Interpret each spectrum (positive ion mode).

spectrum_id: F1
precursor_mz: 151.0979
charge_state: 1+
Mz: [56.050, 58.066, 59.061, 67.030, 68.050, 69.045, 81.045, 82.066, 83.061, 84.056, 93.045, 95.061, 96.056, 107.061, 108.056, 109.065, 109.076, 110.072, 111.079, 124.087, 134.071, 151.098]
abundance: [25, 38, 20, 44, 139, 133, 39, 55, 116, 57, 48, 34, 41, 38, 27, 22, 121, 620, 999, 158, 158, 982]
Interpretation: Fragment formulas: 134.071 C7H8N3+, 124.087 C6H10N3+, 110.072 C5H8N3+, 109.076 C6H9N2+, 69.045 C3H5N2+, 68.050 C4H6N+. Ion formula C7H11N4+; adduct and structure open. Confidence 0.99. RT 10.5 min.

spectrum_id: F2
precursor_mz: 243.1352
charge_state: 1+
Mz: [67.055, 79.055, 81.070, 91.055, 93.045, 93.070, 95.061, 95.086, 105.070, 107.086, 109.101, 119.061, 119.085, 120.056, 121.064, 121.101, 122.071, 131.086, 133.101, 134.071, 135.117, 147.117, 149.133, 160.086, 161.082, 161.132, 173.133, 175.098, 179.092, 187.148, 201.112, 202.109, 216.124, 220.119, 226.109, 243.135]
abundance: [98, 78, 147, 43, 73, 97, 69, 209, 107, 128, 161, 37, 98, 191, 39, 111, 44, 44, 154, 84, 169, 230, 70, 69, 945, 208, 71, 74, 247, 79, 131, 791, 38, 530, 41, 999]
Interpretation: Ion formula C12H15N6+; adduct and structure open. This ion alone may not settle the call. Confidence 0.97. RT 10.5 min.

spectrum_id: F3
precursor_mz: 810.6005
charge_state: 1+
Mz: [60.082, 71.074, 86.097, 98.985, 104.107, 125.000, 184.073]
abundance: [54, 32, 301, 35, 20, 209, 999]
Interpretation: phosphatidylcholine; PC 38:4; C46H84NO8P; [M+H]+. RT 10.5 min.

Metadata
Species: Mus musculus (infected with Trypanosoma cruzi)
Instrument: Q Exactive
This injection: treatment: carnitine; material: blood plasma; health: acute Chagas disease; latitude and longitude as deposited: 35.19 N, 97.44 W; extract: methanol (100%); method: polar C18, positive mode, Q Exactive
Dataset: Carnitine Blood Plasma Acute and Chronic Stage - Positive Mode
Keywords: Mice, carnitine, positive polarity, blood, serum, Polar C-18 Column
